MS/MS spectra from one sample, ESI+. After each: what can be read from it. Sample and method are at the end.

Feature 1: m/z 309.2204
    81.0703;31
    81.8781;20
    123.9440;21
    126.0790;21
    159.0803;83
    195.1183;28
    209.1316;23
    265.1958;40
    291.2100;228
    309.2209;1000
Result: Formula only (level 4): ion C22H29O+; adduct uncertain. tR 391 s.
Annotated peaks: 309.2209: precursor | 291.2100: C22H27+ (loss of H2O) | 265.1958: C20H25+ (loss of C2H4O) | 209.1316: C16H17+ | 159.0803: C11H11O+ | 81.0703: C6H9+

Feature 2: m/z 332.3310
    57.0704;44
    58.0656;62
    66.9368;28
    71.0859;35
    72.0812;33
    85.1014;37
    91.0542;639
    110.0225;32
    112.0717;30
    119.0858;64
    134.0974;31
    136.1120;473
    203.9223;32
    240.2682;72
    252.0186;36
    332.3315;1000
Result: Composition C23H42N+; not identified further. Likely class: Benzene and substituted derivatives. tR 394 s.
Annotated peaks: 332.3315: precursor | 240.2682: C16H34N+ (loss of C7H8) | 136.1120: C9H14N+ | 119.0858: C9H11+ | 91.0542: C7H7+ | 85.1014: C6H13+ | 72.0812: C4H10N+ | 71.0859: C5H11+ | 58.0656: C3H8N+ | 57.0704: C4H9+

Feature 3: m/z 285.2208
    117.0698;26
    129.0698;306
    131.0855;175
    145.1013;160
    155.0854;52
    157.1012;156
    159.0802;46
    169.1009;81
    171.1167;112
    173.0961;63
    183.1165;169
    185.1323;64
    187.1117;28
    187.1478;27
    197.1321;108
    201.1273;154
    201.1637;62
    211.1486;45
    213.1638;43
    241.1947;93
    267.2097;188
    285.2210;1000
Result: Composition C20H29O+; not identified further. tR 393 s.
Annotated peaks: 285.2210: precursor | 267.2097: C20H27+ (loss of H2O) | 241.1947: C18H25+ (loss of C2H4O) | 213.1638: C16H21+ (loss of C4H8O) | 211.1486: C16H19+ (loss of C4H10O) | 201.1637: C15H21+ (loss of C5H8O) | 201.1273: C14H17O+ (loss of C6H12) | 197.1321: C15H17+ (loss of C5H12O) | 187.1478: C14H19+ (loss of C6H10O) | 187.1117: C13H15O+ (loss of C7H14) | 185.1323: C14H17+ | 183.1165: C14H15+ | 173.0961: C12H13O+ | 171.1167: C13H15+ | 169.1009: C13H13+ | 159.0802: C11H11O+ | 157.1012: C12H13+ | 155.0854: C12H11+ | 145.1013: C11H13+ | 131.0855: C10H11+ | 129.0698: C10H9+ | 117.0698: C9H9+

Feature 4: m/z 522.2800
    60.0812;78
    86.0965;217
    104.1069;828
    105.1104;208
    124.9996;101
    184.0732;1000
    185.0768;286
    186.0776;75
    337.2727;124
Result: Composition C22H46NNaO9P+; not identified further. This ion alone may not settle the call. tR 362 s.
Annotated peaks: 337.2727: C21H37O3+ | 104.1069: C5H14NO+ | 86.0965: C5H12N+ | 60.0812: C3H10N+

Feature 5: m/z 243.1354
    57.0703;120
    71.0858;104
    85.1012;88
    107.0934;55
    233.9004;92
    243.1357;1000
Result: Composition C14H20NaO2+; not identified further. This ion alone may not settle the call. tR 366 s.
Annotated peaks: 243.1357: precursor | 85.1012: C6H13+ | 71.0858: C5H11+ | 57.0703: C4H9+

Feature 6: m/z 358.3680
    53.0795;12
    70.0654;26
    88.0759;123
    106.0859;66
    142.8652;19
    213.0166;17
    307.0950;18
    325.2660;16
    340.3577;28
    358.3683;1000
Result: Composition C22H48NO2+; not identified further. tR 417 s.
Annotated peaks: 358.3683: precursor | 340.3577: C22H46NO+ (loss of H2O)

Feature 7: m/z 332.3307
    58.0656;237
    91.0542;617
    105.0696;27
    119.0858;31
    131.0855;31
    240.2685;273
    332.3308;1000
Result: Composition C23H42N+; not identified further. tR 425 s.
Annotated peaks: 332.3308: precursor | 240.2685: C16H34N+ (loss of C7H8) | 131.0855: C10H11+ | 119.0858: C9H11+ | 105.0696: C8H9+ | 91.0542: C7H7+ | 58.0656: C3H8N+

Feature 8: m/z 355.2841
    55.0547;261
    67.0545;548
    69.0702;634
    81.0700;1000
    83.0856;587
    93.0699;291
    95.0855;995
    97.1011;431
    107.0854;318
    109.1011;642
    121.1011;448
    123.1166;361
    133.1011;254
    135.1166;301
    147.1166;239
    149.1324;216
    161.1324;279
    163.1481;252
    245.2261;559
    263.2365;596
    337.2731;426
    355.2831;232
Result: Likely formula C21H38O4 ([M+H]+, ion C21H39O4+). Likely class: Fatty Acyls. tR 439 s.
Annotated peaks: 355.2831: precursor | 337.2731: C21H37O3+ (loss of H2O) | 263.2365: C18H31O+ (loss of C3H8O3) | 245.2261: C18H29+ | 163.1481: C12H19+ | 161.1324: C12H17+ | 149.1324: C11H17+ | 147.1166: C11H15+ | 135.1166: C10H15+ | 133.1011: C10H13+ | 123.1166: C9H15+ | 121.1011: C9H13+ | 109.1011: C8H13+ | 107.0854: C8H11+ | 97.1011: C7H13+ | 95.0855: C7H11+ | 93.0699: C7H9+ | 83.0856: C6H11+ | 81.0700: C6H9+ | 69.0702: C5H9+ | 67.0545: C5H7+ | 55.0547: C4H7+

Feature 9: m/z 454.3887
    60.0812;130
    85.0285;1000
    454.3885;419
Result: [M+H]+ of CAR 20:1, C27H51NO4 (rule-based lipid annotation). tR 443 s.
Annotated peaks: 454.3885: precursor | 85.0285: C4H5O2+ | 60.0812: C3H10N+

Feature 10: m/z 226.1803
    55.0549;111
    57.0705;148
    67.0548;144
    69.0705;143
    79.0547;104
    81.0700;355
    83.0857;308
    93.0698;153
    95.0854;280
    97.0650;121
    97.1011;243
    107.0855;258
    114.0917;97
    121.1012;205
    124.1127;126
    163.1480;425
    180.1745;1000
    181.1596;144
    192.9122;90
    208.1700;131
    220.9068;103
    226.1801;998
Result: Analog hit: FA 13:1;O2 | [M+H-H2O]+ | delta -0.9840 | +HN -O. That gives C13H24NO2+. Reads as O replaced by NH (such as acid to amide). The link is tentative. tR 259 s.
Annotated peaks: 226.1801: precursor | 181.1596: C12H21O+ (loss of CH3NO) | 180.1745: C12H22N+ (loss of CH2O2) | 163.1480: C12H19+ (loss of CH5NO2) | 124.1127: C8H14N+ | 121.1012: C9H13+ | 114.0917: C6H12NO+ | 107.0855: C8H11+ | 97.1011: C7H13+ | 97.0650: C6H9O+ | 95.0854: C7H11+ | 93.0698: C7H9+ | 83.0857: C6H11+ | 81.0700: C6H9+ | 79.0547: C6H7+ | 69.0705: C5H9+ | 67.0548: C5H7+ | 57.0705: C4H9+ | 55.0549: C4H7+

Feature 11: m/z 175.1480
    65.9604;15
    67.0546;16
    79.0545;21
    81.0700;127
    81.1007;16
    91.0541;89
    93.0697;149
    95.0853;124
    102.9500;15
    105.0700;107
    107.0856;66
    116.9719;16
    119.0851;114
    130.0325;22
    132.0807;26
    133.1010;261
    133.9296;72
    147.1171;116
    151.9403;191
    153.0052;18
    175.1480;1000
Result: Composition C13H19+; not identified further. tR 442 s.
Annotated peaks: 175.1480: precursor | 147.1171: C11H15+ (loss of C2H4) | 133.1010: C10H13+ (loss of C3H6) | 119.0851: C9H11+ (loss of C4H8) | 107.0856: C8H11+ (loss of C5H8) | 105.0700: C8H9+ (loss of C5H10) | 95.0853: C7H11+ (loss of C6H8) | 93.0697: C7H9+ (loss of C6H10) | 91.0541: C7H7+ (loss of C6H12) | 81.0700: C6H9+ (loss of C7H10) | 79.0545: C6H7+ (loss of C7H12) | 67.0546: C5H7+

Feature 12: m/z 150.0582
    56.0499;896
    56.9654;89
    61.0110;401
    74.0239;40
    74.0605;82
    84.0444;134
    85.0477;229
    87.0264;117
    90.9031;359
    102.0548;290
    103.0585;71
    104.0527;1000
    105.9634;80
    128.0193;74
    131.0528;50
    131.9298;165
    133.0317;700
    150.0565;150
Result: [M+H]+ of C5H11NO2S. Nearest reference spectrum Methionine, CSCCC(N)C(=O)O; the fit is partial, so an isomer is as likely. Class: Organic acids and derivatives / Carboxylic acids and derivatives. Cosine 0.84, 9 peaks. tR 18 s.
Annotated peaks: 150.0565: precursor | 133.0317: C5H9O2S+ (loss of NH3) | 104.0527: C4H10NS+ (loss of CH2O2) | 102.0548: C4H8NO2+ (loss of CH4S) | 87.0264: C4H7S+ (loss of CH5NO2) | 84.0444: C4H6NO+ (loss of CH6OS) | 74.0605: C3H8NO+ (loss of C2H4OS) | 74.0239: C2H4NO2+ (loss of C3H8S) | 61.0110: C2H5S+ (loss of C3H7NO2) | 56.0499: C3H6N+ (loss of C2H6O2S)

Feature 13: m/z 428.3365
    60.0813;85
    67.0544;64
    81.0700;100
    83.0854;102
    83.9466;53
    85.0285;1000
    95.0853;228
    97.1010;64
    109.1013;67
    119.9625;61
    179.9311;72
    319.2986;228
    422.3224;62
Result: CAR 17:1;O, C24H45NO5, [M+H]+; acylcarnitine by its class-specific fragments. The places of the oxygens and of any double bond are not determined. tR 448 s.
Annotated peaks: 319.2986: C22H39O+ | 109.1013: C8H13+ | 97.1010: C7H13+ | 95.0853: C7H11+ | 85.0285: C4H5O2+ | 83.0854: C6H11+ | 81.0700: C6H9+ | 67.0544: C5H7+ | 60.0813: C3H10N+

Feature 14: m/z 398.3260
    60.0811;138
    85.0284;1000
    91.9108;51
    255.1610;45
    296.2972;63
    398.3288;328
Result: Composition C23H44NO4+; not identified further. Likely class: Fatty Acyls. tR 370 s.
Annotated peaks: 398.3288: precursor | 85.0284: C4H5O2+ | 60.0811: C3H10N+

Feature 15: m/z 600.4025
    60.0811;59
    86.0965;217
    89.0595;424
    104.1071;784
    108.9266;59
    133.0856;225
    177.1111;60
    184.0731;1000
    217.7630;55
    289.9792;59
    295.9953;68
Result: Fragments are those of a lysophosphatidylcholine. Mass fits LPC 24:4, C32H58NO7P, as [M+H]+. tR 419 s.
Annotated peaks: 184.0731: C5H15NO4P+ | 104.1071: C5H14NO+ | 86.0965: C5H12N+ | 60.0811: C3H10N+

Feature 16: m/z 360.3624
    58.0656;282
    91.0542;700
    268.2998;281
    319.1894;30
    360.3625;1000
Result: Composition C25H46N+; not identified further. Likely class: Benzene and substituted derivatives. tR 447 s.
Annotated peaks: 360.3625: precursor | 268.2998: C18H38N+ (loss of C7H8) | 91.0542: C7H7+ | 58.0656: C3H8N+

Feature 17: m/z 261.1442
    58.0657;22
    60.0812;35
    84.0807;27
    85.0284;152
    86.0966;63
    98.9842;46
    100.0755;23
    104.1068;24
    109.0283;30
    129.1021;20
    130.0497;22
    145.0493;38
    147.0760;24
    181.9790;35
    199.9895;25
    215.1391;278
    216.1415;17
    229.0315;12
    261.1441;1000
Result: Composition C11H21N2O5+; not identified further. tR 21 s.
Annotated peaks: 261.1441: precursor | 215.1391: C10H19N2O3+ (loss of CH2O2) | 147.0760: C5H11N2O3+ | 145.0493: C6H9O4+ | 130.0497: C5H8NO3+ | 129.1021: C6H13N2O+ | 109.0283: C6H5O2+ | 104.1068: C5H14NO+ | 100.0755: C5H10NO+ | 86.0966: C5H12N+ | 85.0284: C4H5O2+ | 84.0807: C5H10N+ | 60.0812: C3H10N+ | 58.0657: C3H8N+

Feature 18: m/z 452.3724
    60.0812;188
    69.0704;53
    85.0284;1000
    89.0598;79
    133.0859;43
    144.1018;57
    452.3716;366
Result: Composition C27H50NO4+; not identified further. tR 417 s.
Annotated peaks: 452.3716: precursor | 144.1018: C7H14NO2+ | 85.0284: C4H5O2+ | 69.0704: C5H9+ | 60.0812: C3H10N+

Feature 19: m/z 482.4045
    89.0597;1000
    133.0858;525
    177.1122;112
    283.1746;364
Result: Likely formula C25H52O7 ([M+NH4]+, ion C25H56NO7+). Likely class: Organooxygen compounds. tR 440 s.
Annotated peaks: 283.1746: C12H27O7+
Ranked candidates for C25H52O7 [M+NH4]+: CCCCCCCCCCCCCOCCOCCOCCOCCOCCOCCO: 28% | CCCCCCCCCCCC(C)OCCOCCOCCOCCOCCOCCO (in silico): 6% | none of these: 66%

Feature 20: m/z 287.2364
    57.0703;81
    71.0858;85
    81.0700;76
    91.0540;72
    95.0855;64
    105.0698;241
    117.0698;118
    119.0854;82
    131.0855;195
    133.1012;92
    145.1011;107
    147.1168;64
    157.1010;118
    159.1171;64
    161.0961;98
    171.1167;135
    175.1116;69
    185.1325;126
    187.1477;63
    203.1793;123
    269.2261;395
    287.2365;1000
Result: Composition C20H31O+; not identified further. tR 437 s.
Annotated peaks: 287.2365: precursor | 269.2261: C20H29+ (loss of H2O) | 203.1793: C15H23+ (loss of C5H8O) | 187.1477: C14H19+ | 185.1325: C14H17+ | 175.1116: C12H15O+ | 171.1167: C13H15+ | 161.0961: C11H13O+ | 159.1171: C12H15+ | 157.1010: C12H13+ | 147.1168: C11H15+ | 145.1011: C11H13+ | 133.1012: C10H13+ | 131.0855: C10H11+ | 119.0854: C9H11+ | 117.0698: C9H9+ | 105.0698: C8H9+ | 95.0855: C7H11+ | 91.0540: C7H7+ | 81.0700: C6H9+ | 71.0858: C5H11+ | 57.0703: C4H9+

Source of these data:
Organism: Mus musculus
Instrument: Q Exactive
Preparation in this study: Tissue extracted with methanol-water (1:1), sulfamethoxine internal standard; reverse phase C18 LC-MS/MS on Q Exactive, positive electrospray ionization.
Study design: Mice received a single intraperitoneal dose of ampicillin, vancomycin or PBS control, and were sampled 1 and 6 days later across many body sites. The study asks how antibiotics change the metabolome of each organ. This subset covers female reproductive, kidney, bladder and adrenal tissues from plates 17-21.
Sample: sex: female; material: uterus; extract: methanol-water (1:1); method: C18 reverse phase, positive ESI, Q Exactive
Project: ABX 3D Mouse Plates 17-21
Accession: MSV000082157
